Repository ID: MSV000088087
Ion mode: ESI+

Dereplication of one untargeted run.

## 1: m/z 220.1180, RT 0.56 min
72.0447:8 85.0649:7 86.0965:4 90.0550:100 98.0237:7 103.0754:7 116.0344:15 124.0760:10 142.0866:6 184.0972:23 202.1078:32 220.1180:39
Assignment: Neutral formula C9H17NO5 ([M+H]+); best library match pantothenic acid, SMILES CC(C)(CO)C(O)C(=O)NCCC(=O)O.
Annotated peaks: 72.0447: C3H6NO+ loss of C6H12O4; 85.0649: C5H9O+ loss of C4H9NO4; 86.0965: C5H12N+ loss of C4H6O5; 90.0550: C3H8NO2+ loss of C6H10O3; 98.0237: C4H4NO2+ loss of C5H14O3; 103.0754: C5H11O2+ loss of C4H7NO3; 116.0344: C4H6NO3+ loss of C5H12O2; 124.0760: C7H10NO+ loss of C2H8O4; 142.0866: C7H12NO2+ loss of C2H6O3; 184.0972: C9H14NO3+ loss of 2 H2O; 202.1078: C9H16NO4+ loss of H2O; 220.1180: C9H18NO5+ precursor

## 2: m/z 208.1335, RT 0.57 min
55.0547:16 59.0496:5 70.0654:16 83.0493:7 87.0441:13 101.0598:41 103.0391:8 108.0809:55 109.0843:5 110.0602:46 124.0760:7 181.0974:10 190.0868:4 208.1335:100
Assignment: Composition C12H18NO2+; not identified further. (p = 1.00).
Annotated peaks: 55.0547: C4H7+ loss of C8H11NO2; 59.0496: C3H7O+ loss of C9H11NO; 70.0654: C4H8N+ loss of C8H10O2; 83.0493: C5H7O+ loss of C7H11NO; 87.0441: C4H7O2+ loss of C8H11N; 101.0598: C5H9O2+ loss of C7H9N; 108.0809: C7H10N+ loss of C5H8O2; 110.0602: C6H8NO+ loss of C6H10O; 124.0760: C7H10NO+ loss of C5H8O; 208.1335: C12H18NO2+ precursor

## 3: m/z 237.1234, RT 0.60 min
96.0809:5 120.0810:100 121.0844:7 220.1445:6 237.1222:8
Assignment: Composition C12H17N2O3+; not identified further. (p = 1.00).
Annotated peaks: 96.0809: C6H10N+ loss of C6H7NO3; 120.0810: C8H10N+ loss of C4H7NO3; 237.1222: C12H17N2O3+ precursor

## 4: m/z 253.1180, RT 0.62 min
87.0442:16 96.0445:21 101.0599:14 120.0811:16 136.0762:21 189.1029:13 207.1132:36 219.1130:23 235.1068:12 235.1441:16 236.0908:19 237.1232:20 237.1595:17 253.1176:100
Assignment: Composition C12H17N2O4+; not identified further. (p = 1.00).
Annotated peaks: 87.0442: C4H7O2+ loss of C8H10N2O2; 96.0445: C5H6NO+ loss of C7H11NO3; 101.0599: C5H9O2+ loss of C7H8N2O2; 120.0811: C8H10N+ loss of C4H7NO4; 136.0762: C8H10NO+ loss of C4H7NO3; 189.1029: C11H13N2O+ loss of CH2O2 + H2O; 207.1132: C11H15N2O2+ loss of CH2O2; 253.1176: C12H17N2O4+ precursor

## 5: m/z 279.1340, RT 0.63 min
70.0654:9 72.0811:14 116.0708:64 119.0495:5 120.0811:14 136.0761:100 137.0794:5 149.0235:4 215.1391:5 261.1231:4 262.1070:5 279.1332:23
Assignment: tyrosyl-proline, C14H18N2O4, [M+H]+, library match (level 2). SMILES NC(Cc1ccc(O)cc1)C(=O)N1CCCC1C(=O)O.
Annotated peaks: 70.0654: C4H8N+ pyrrolinium (proline/pyrrolidine immonium); 72.0811: C4H10N+; 116.0708: C5H10NO2+ loss of C9H9NO2; 119.0495: C8H7O+ loss of C6H12N2O3; 120.0811: C8H10N+ phenylalanine immonium; 136.0761: C8H10NO+ tyrosine immonium; 149.0235: C8H5O3+ loss of C6H14N2O; 262.1070: C14H16NO4+ loss of NH3; 279.1332: C14H19N2O4+ precursor

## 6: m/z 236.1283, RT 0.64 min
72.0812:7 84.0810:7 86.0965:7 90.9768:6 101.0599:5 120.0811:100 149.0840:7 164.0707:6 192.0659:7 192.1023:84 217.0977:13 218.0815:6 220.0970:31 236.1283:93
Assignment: Likely formula C13H17NO3 ([M+H]+, ion C13H18NO3+). (p = 0.94).
Annotated peaks: 72.0812: C4H10N+ loss of C9H8O3; 84.0810: C5H10N+ loss of C8H8O3; 86.0965: C5H12N+ loss of C8H6O3; 101.0599: C5H9O2+ loss of C8H9NO; 120.0811: C8H10N+ loss of C5H8O3; 164.0707: C9H10NO2+ loss of C4H8O; 192.0659: C10H10NO3+ loss of C3H8; 192.1023: C11H14NO2+ loss of C2H4O; 220.0970: C12H14NO3+ loss of CH4; 236.1283: C13H18NO3+ precursor

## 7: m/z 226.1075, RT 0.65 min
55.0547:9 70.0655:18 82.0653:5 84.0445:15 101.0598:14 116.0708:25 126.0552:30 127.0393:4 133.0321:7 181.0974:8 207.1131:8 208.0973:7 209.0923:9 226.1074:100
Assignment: Composition C11H16NO4+; not identified further. (p = 0.98).
Annotated peaks: 55.0547: C4H7+ loss of C7H9NO4; 70.0655: C4H8N+ loss of C7H8O4; 82.0653: C5H8N+ loss of C6H8O4; 84.0445: C4H6NO+ loss of C7H10O3; 101.0598: C5H9O2+ loss of C6H7NO2; 116.0708: C5H10NO2+ loss of C6H6O2; 126.0552: C6H8NO2+ loss of C5H8O2; 127.0393: C6H7O3+ loss of C5H9NO; 208.0973: C11H14NO3+ loss of H2O; 226.1074: C11H16NO4+ precursor

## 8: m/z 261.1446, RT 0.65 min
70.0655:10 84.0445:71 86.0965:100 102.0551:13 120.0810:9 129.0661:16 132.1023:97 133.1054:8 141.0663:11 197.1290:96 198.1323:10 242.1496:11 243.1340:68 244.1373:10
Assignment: Likely formula C11H20N2O5 ([M+H]+, ion C11H21N2O5+). (p = 0.97).
Chance of each structure for C11H20N2O5 [M+H]+: glutamylisoleucine, CCC(C)C(NC(=O)C(N)CCC(=O)O)C(=O)O 0.43; Glu-Leu, CC(C)CC(NC(=O)C(N)CCC(=O)O)C(=O)O 0.03; gamma-Glu-Ile, CCC(C)C(NC(=O)CCC(N)C(=O)O)C(=O)O 0.03; none of these 0.51
Annotated peaks: 70.0655: C4H8N+ loss of C7H13NO5; 84.0445: C4H6NO+ loss of C7H15NO4; 86.0965: C5H12N+ loss of C6H9NO5; 102.0551: C4H8NO2+ loss of C7H13NO3; 120.0810: C8H10N+ loss of C3H11NO5; 129.0661: C5H9N2O2+ loss of C6H12O3; 132.1023: C6H14NO2+ loss of C5H7NO3; 141.0663: C6H9N2O2+ loss of C5H12O3; 197.1290: C10H17N2O2+ loss of CH2O2 + H2O; 243.1340: C11H19N2O4+ loss of H2O

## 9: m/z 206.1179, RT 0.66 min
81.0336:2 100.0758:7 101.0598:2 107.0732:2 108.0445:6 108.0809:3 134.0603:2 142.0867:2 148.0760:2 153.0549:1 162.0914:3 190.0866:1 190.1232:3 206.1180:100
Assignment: Composition C12H16NO2+; not identified further. (p = 0.93).
Annotated peaks: 81.0336: C5H5O+ loss of C7H11NO; 100.0758: C5H10NO+ loss of C7H6O; 101.0598: C5H9O2+ loss of C7H7N; 107.0732: C7H9N+•; 108.0445: C6H6NO+ loss of C6H10O; 108.0809: C7H10N+ loss of C5H6O2; 134.0603: C8H8NO+ loss of C4H8O; 142.0867: C7H12NO2+ loss of C5H4; 148.0760: C9H10NO+ loss of C3H6O; 162.0914: C10H12NO+ loss of C2H4O; 190.0866: C11H12NO2+ loss of CH4; 206.1180: C12H16NO2+ precursor

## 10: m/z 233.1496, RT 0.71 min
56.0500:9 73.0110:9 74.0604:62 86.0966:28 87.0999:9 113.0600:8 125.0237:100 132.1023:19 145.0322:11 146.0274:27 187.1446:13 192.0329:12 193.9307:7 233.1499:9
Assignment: Likely formula C10H20N2O4 ([M+H]+, ion C10H21N2O4+). (p = 0.98).
Annotated peaks: 56.0500: C3H6N+ loss of C7H15NO4; 74.0604: C3H8NO+ loss of C7H13NO3; 86.0966: C5H12N+ loss of C5H9NO4; 113.0600: C6H9O2+ loss of C4H12N2O2; 125.0237: C6H5O3+ loss of C4H16N2O; 132.1023: C6H14NO2+ loss of C4H7NO2; 187.1446: C9H19N2O2+ loss of CH2O2; 233.1499: C10H21N2O4+ precursor

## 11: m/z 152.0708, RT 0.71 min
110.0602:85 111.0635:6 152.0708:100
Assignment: Composition C8H10NO2+; not identified further. (p = 1.00).
Annotated peaks: 110.0602: C6H8NO+ loss of C2H2O; 152.0708: C8H10NO2+ precursor

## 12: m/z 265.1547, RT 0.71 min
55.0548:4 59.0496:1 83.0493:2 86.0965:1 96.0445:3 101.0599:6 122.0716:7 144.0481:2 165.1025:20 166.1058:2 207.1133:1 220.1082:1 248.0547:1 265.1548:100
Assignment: Composition C14H21N2O3+; not identified further. (p = 0.99).
Annotated peaks: 55.0548: C4H7+; 59.0496: C3H7O+; 83.0493: C5H7O+ loss of C9H14N2O2; 86.0965: C5H12N+ loss of C9H9NO3; 96.0445: C5H6NO+ loss of C9H15NO2; 101.0599: C5H9O2+ loss of C9H12N2O; 165.1025: C9H13N2O+ loss of C5H8O2; 207.1133: C11H15N2O2+ loss of C3H6O; 265.1548: C14H21N2O3+ precursor

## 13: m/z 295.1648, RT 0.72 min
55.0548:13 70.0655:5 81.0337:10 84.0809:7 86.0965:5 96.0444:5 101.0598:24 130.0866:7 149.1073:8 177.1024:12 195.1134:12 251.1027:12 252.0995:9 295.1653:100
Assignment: Best ion formula, uncertain: C15H23N2O4+. (p = 0.81).
Annotated peaks: 55.0548: C4H7+; 70.0655: C4H8N+; 81.0337: C5H5O+; 84.0809: C5H10N+; 86.0965: C5H12N+; 96.0444: C5H6NO+ loss of C10H17NO3; 101.0598: C5H9O2+ loss of C10H14N2O2; 130.0866: C6H12NO2+ loss of C9H11NO2; 149.1073: C9H13N2+ loss of C6H10O4; 177.1024: C10H13N2O+ loss of C5H10O3; 195.1134: C10H15N2O2+ loss of C5H8O2; 251.1027: C12H15N2O4+ loss of C3H8; 295.1653: C15H23N2O4+ precursor

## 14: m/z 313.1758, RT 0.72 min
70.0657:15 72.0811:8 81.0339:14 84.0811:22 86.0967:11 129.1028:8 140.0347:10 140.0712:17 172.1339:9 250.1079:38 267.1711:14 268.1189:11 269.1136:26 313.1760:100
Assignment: Likely formula C15H24N2O5 ([M+H]+, ion C15H25N2O5+). (p = 0.82).
Annotated peaks: 70.0657: C4H8N+; 72.0811: C4H10N+; 81.0339: C5H5O+; 84.0811: C5H10N+; 86.0967: C5H12N+; 129.1028: C6H13N2O+ loss of C9H12O4; 140.0347: C6H6NO3+ loss of C9H19NO2; 140.0712: C7H10NO2+ loss of C8H15NO3; 172.1339: C9H18NO2+ loss of C6H7NO3; 250.1079: C13H16NO4+ loss of C2H9NO; 267.1711: C14H23N2O3+ loss of CH2O2; 268.1189: C13H18NO5+ loss of C2H7N; 269.1136: C12H17N2O5+ loss of C3H8; 313.1760: C15H25N2O5+ precursor

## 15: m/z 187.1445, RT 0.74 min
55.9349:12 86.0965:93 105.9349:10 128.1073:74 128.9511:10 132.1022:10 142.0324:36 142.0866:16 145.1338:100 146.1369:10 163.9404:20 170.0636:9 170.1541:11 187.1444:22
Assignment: N-(5-acetamidopentyl)acetamide, CC(=O)NCCCCCNC(C)=O or a close isomer (C9H18N2O2, [M+H]+). (p = 0.93).
Chance of each structure for C9H18N2O2 [M+H]+: N-(5-acetamidopentyl)acetamide, CC(=O)NCCCCCNC(C)=O 0.47; none of these 0.53
Annotated peaks: 86.0965: C5H12N+ loss of C4H7NO2; 128.1073: C7H14NO+ loss of C2H5NO; 132.1022: C6H14NO2+ loss of C3H5N; 142.0866: C7H12NO2+ loss of C2H7N; 145.1338: C7H17N2O+ loss of C2H2O; 187.1444: C9H19N2O2+ precursor

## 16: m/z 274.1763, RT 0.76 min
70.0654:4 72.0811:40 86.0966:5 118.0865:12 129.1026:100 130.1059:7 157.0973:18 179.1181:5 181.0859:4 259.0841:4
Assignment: Likely formula C12H23N3O4 ([M+H]+, ion C12H24N3O4+). (p = 0.97).
Chance of each structure for C12H23N3O4 [M+H]+: Gly-Val-Val, CC(C)C(NC(=O)C(NC(=O)CN)C(C)C)C(=O)O 0.45; Val-Gly-Val, CC(C)C(N)C(=O)NCC(=O)NC(C(=O)O)C(C)C 0.05; none of these 0.50
Annotated peaks: 70.0654: C4H8N+; 72.0811: C4H10N+; 86.0966: C5H12N+ loss of C7H12N2O4; 118.0865: C5H12NO2+ loss of C7H12N2O2; 129.1026: C6H13N2O+ loss of C6H11NO3; 157.0973: C7H13N2O2+ loss of C5H11NO2; 179.1181: C10H15N2O+ loss of C2H9NO3; 181.0859: C10H13O3+ loss of C2H11N3O

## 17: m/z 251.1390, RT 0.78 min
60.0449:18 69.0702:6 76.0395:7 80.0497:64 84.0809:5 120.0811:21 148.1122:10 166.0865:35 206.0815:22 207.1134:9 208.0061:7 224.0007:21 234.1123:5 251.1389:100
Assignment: Composition C13H19N2O3+; not identified further. Likely class: Carboxylic acids and derivatives. (p = 0.94).
Annotated peaks: 60.0449: C2H6NO+ loss of C11H13NO2; 69.0702: C5H9+ loss of C8H10N2O3; 76.0395: C2H6NO2+ loss of C11H13NO; 80.0497: C5H6N+ loss of C8H13NO3; 84.0809: C5H10N+ loss of C8H9NO3; 120.0811: C8H10N+ loss of C5H9NO3; 148.1122: C10H14N+ loss of C3H5NO3; 166.0865: C9H12NO2+ loss of C4H7NO; 206.0815: C11H12NO3+ loss of C2H7N; 207.1134: C11H15N2O2+ loss of C2H4O; 234.1123: C13H16NO3+ loss of NH3; 251.1389: C13H19N2O3+ precursor

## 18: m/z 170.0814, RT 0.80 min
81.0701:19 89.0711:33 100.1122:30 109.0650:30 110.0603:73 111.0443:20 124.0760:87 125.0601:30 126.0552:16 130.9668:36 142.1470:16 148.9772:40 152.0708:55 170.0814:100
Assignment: Composition C8H12NO3+; not identified further. (p = 0.99).
Annotated peaks: 81.0701: C6H9+ loss of C2H3NO3; 109.0650: C7H9O+ loss of CH3NO2; 110.0603: C6H8NO+ loss of C2H4O2; 111.0443: C6H7O2+ loss of C2H5NO; 124.0760: C7H10NO+ loss of CH2O2; 125.0601: C7H9O2+ loss of CH3NO; 126.0552: C6H8NO2+ loss of C2H4O; 152.0708: C8H10NO2+ loss of H2O; 170.0814: C8H12NO3+ precursor

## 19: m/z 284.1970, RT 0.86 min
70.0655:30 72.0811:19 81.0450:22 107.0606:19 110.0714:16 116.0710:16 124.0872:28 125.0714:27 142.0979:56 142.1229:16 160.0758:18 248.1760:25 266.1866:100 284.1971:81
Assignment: Likely formula C14H25N3O3 ([M+H]+, ion C14H26N3O3+). (p = 0.88).
Annotated peaks: 70.0655: C4H8N+; 72.0811: C4H10N+; 81.0450: C4H5N2+; 107.0606: C6H7N2+ loss of C8H19NO3; 110.0714: C5H8N3+ loss of C9H18O3; 116.0710: C5H10NO2+ loss of C9H16N2O; 124.0872: C6H10N3+ loss of C8H16O3; 125.0714: C6H9N2O+ loss of C8H17NO2; 142.0979: C6H12N3O+ loss of C8H14O2; 142.1229: C8H16NO+ loss of C6H10N2O2; 248.1760: C14H22N3O+ loss of 2 H2O; 266.1866: C14H24N3O2+ loss of H2O; 284.1971: C14H26N3O3+ precursor

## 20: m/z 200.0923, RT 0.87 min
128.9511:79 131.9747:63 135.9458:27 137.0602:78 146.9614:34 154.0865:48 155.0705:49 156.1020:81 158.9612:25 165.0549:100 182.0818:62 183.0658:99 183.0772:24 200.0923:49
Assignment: Composition C9H14NO4+; not identified further. (p = 0.95).
Annotated peaks: 137.0602: C8H9O2+ loss of CH5NO2; 154.0865: C8H12NO2+ loss of CH2O2; 155.0705: C8H11O3+ loss of CH3NO; 156.1020: C8H14NO2+ loss of CO2; 165.0549: C9H9O3+ loss of H2O + NH3; 182.0818: C9H12NO3+ loss of H2O; 183.0658: C9H11O4+ loss of NH3; 200.0923: C9H14NO4+ precursor

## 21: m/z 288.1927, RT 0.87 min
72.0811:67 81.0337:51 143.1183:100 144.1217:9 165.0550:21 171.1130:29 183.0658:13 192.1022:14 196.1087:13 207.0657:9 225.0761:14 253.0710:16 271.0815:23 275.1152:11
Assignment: Likely formula C13H25N3O4 ([M+H]+, ion C13H26N3O4+). (p = 0.96).
Chance of each structure for C13H25N3O4 [M+H]+: Ala-Val-Val, CC(N)C(=O)NC(C(=O)NC(C(=O)O)C(C)C)C(C)C 0.51; none of these 0.49
Annotated peaks: 72.0811: C4H10N+; 81.0337: C5H5O+; 143.1183: C7H15N2O+ loss of C6H11NO3; 171.1130: C8H15N2O2+ loss of C5H11NO2; 192.1022: C11H14NO2+ loss of C2H12N2O2

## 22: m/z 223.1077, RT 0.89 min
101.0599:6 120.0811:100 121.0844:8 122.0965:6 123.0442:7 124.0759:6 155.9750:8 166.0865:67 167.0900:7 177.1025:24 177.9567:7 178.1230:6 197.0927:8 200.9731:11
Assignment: Formula C11H14N2O3, ion [M+H]+. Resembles Glycyl-L-phenylalanine (NCC(=O)NC(Cc1ccccc1)C(=O)O) but not peak for peak; possibly an isomer.
Annotated peaks: 101.0599: C5H9O2+ loss of C6H6N2O; 120.0811: C8H10N+ loss of C3H5NO3; 122.0965: C8H12N+ loss of C3H3NO3; 166.0865: C9H12NO2+ loss of C2H3NO; 177.1025: C10H13N2O+ loss of CH2O2

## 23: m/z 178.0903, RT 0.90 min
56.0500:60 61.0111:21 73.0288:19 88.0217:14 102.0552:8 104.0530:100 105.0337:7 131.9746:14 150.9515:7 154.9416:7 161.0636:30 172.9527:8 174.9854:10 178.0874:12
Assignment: [M+H]+ of C7H15NO2S. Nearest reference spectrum Methionine ethyl ester, CCOC(=O)C(N)CCSC; the fit is partial, so an isomer is as likely.
Annotated peaks: 56.0500: C3H6N+ loss of C4H10O2S; 61.0111: C2H5S+ loss of C5H11NO2; 102.0552: C4H8NO2+ loss of C3H8S; 104.0530: C4H10NS+ loss of C3H6O2; 161.0636: C7H13O2S+ loss of NH3

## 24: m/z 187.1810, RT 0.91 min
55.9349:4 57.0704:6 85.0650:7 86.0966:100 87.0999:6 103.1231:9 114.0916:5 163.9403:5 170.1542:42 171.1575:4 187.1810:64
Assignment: Likely formula C10H22N2O ([M+H]+, ion C10H23N2O+). (p = 0.96).
Chance of each structure for C10H22N2O [M+H]+: C5:0 Cadaverine, CCCCC(=O)NCCCCCN (in silico) 0.06; N-(5-aminopentyl)-3-methylbutanamide, CC(C)CC(=O)NCCCCCN (in silico) 0.05; none of these 0.89
Annotated peaks: 57.0704: C4H9+ loss of C6H14N2O; 85.0650: C5H9O+ loss of C5H14N2; 86.0966: C5H12N+ loss of C5H11NO; 103.1231: C5H15N2+ loss of C5H8O; 114.0916: C6H12NO+ loss of C4H11N; 170.1542: C10H20NO+ loss of NH3; 187.1810: C10H23N2O+ precursor

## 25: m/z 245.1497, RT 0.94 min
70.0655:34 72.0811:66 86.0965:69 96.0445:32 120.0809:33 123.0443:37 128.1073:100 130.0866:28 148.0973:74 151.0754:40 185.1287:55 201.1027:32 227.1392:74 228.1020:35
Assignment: Composition C11H21N2O4+; not identified further. (p = 1.00).
Annotated peaks: 70.0655: C4H8N+ loss of C7H13NO4; 72.0811: C4H10N+ loss of C7H11NO4; 86.0965: C5H12N+ loss of C6H9NO4; 96.0445: C5H6NO+ loss of C6H15NO3; 120.0809: C8H10N+ loss of C3H11NO4; 123.0443: C7H7O2+ loss of C4H14N2O2; 128.1073: C7H14NO+ loss of C4H7NO3; 130.0866: C6H12NO2+ loss of C5H9NO2; 148.0973: C6H14NO3+ loss of C5H7NO; 151.0754: C9H11O2+ loss of C2H10N2O2; 185.1287: C9H17N2O2+ loss of C2H4O2; 227.1392: C11H19N2O3+ loss of H2O

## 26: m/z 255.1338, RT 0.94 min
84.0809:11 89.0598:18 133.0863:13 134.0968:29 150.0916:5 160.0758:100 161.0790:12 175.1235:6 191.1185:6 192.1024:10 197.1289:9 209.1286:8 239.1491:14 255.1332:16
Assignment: Composition C12H19N2O4+; not identified further. (p = 0.99).
Annotated peaks: 84.0809: C5H10N+ loss of C7H9NO4; 89.0598: C4H9O2+ loss of C8H10N2O2; 133.0863: C6H13O3+ loss of C6H6N2O; 134.0968: C9H12N+ loss of C3H7NO4; 150.0916: C9H12NO+ loss of C3H7NO3; 160.0758: C10H10NO+ loss of C2H9NO3; 175.1235: C11H15N2+ loss of CH4O4; 191.1185: C11H15N2O+ loss of CH2O2 + H2O; 192.1024: C11H14NO2+ loss of CH5NO2; 197.1289: C10H17N2O2+ loss of C2H2O2; 209.1286: C11H17N2O2+ loss of CH2O2; 255.1332: C12H19N2O4+ precursor

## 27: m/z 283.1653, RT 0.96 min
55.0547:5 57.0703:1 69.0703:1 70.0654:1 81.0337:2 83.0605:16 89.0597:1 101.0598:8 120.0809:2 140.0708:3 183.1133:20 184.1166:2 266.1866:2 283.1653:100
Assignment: Best ion formula, uncertain: C14H23N2O4+. (p = 0.64).
Annotated peaks: 55.0547: C4H7+; 57.0703: C4H9+; 69.0703: C5H9+; 70.0654: C4H8N+; 81.0337: C5H5O+; 83.0605: C4H7N2+; 101.0598: C5H9O2+ loss of C9H14N2O2; 120.0809: C8H10N+ loss of C6H13NO4; 140.0708: C7H10NO2+ loss of C7H13NO2; 183.1133: C9H15N2O2+ loss of C5H8O2; 283.1653: C14H23N2O4+ precursor

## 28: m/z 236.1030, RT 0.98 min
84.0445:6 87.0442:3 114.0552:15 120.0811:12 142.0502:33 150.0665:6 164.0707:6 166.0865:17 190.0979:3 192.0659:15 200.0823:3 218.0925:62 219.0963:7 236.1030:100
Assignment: Likely formula C11H13N3O3 ([M+H]+, ion C11H14N3O3+). (p = 0.74).
Chance of each structure for C11H13N3O3 [M+H]+: 4-[(2-oxo-1,3-dihydrobenzimidazol-5-yl)amino]butanoic acid, O=C(O)CCCNc1ccc2[nH]c(=O)[nH]c2c1 0.17; none of these 0.83
Annotated peaks: 84.0445: C4H6NO+ loss of C7H8N2O2; 87.0442: C4H7O2+ loss of C7H7N3O; 114.0552: C5H8NO2+ loss of C6H6N2O; 120.0811: C8H10N+ loss of C3H4N2O3; 142.0502: C6H8NO3+ loss of C5H6N2; 150.0665: C7H8N3O+ loss of C4H6O2; 164.0707: C9H10NO2+ loss of C2H4N2O; 166.0865: C9H12NO2+ loss of C2H2N2O; 190.0979: C10H12N3O+ loss of CH2O2; 192.0659: C10H10NO3+ loss of CH4N2; 200.0823: C11H10N3O+ loss of 2 H2O; 218.0925: C11H12N3O2+ loss of H2O; 236.1030: C11H14N3O3+ precursor

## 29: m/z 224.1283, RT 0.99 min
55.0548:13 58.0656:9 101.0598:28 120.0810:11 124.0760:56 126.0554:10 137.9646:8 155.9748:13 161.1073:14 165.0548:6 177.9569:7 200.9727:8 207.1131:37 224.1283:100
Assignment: Composition C12H18NO3+; not identified further. (p = 0.99).
Annotated peaks: 55.0548: C4H7+ loss of C8H11NO3; 58.0656: C3H8N+ loss of C9H10O3; 101.0598: C5H9O2+ loss of C7H9NO; 120.0810: C8H10N+ loss of C4H8O3; 124.0760: C7H10NO+ loss of C5H8O2; 126.0554: C6H8NO2+ loss of C6H10O; 165.0548: C9H9O3+ loss of C3H9N; 224.1283: C12H18NO3+ precursor

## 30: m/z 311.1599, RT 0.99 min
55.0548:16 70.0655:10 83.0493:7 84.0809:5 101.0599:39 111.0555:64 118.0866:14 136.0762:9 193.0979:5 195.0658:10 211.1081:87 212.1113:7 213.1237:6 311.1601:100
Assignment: Level 4: C15H22N2O5 | [M+H]+.
Annotated peaks: 55.0548: C4H7+; 70.0655: C4H8N+; 83.0493: C5H7O+; 84.0809: C5H10N+; 101.0599: C5H9O2+; 111.0555: C5H7N2O+; 118.0866: C5H12NO2+ loss of C10H11NO3; 136.0762: C8H10NO+ loss of C7H13NO4; 193.0979: C10H13N2O2+ loss of C5H10O3; 195.0658: C10H11O4+ loss of C5H12N2O; 211.1081: C10H15N2O3+ loss of C5H8O2; 213.1237: C10H17N2O3+ loss of C5H6O2; 311.1601: C15H23N2O5+ precursor

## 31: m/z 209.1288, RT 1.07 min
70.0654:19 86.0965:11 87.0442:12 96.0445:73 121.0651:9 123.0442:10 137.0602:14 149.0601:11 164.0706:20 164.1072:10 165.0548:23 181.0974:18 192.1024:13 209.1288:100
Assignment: Composition C11H17N2O2+; not identified further. (p = 0.93).
Annotated peaks: 70.0654: C4H8N+ loss of C7H9NO2; 86.0965: C5H12N+ loss of C6H5NO2; 87.0442: C4H7O2+ loss of C7H10N2; 96.0445: C5H6NO+ loss of C6H11NO; 121.0651: C8H9O+ loss of C3H8N2O; 123.0442: C7H7O2+ loss of C4H10N2; 137.0602: C8H9O2+ loss of C3H8N2; 149.0601: C9H9O2+ loss of C2H8N2; 164.0706: C9H10NO2+ loss of C2H7N; 164.1072: C10H14NO+ loss of CH3NO; 181.0974: C9H13N2O2+ loss of C2H4; 192.1024: C11H14NO2+ loss of NH3; 209.1288: C11H17N2O2+ precursor

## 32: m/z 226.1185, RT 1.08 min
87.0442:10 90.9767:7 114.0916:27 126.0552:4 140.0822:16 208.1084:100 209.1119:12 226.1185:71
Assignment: Likely formula C10H15N3O3 ([M+H]+, ion C10H16N3O3+). (p = 0.96).
Chance of each structure for C10H15N3O3 [M+H]+: O=C(O)CCCn1nc2n(c1=O)CCCC2 0.07; 4-[(4-methoxy-6-methylpyrimidin-2-yl)amino]butanoic acid, COc1cc(C)nc(NCCCC(=O)O)n1 0.07; none of these 0.86
Annotated peaks: 87.0442: C4H7O2+ loss of C6H9N3O; 114.0916: C6H12NO+ loss of C4H4N2O2; 126.0552: C6H8NO2+ loss of C4H8N2O; 140.0822: C6H10N3O+ loss of C4H6O2; 208.1084: C10H14N3O2+ loss of H2O; 226.1185: C10H16N3O3+ precursor

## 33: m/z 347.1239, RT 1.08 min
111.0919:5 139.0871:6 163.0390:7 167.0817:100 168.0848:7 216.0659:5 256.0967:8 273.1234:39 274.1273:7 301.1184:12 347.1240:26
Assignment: Likely formula C17H18N2O6 ([M+H]+, ion C17H19N2O6+). (p = 0.97).
Annotated peaks: 111.0919: C6H11N2+; 139.0871: C7H11N2O+; 163.0390: C9H7O3+ loss of C8H12N2O3; 167.0817: C8H11N2O2+ loss of C9H8O4; 216.0659: C12H10NO3+ loss of C5H9NO3; 256.0967: C15H14NO3+ loss of C2H5NO3; 273.1234: C15H17N2O3+ loss of C2H2O3; 301.1184: C16H17N2O4+ loss of CH2O2; 347.1240: C17H19N2O6+ precursor
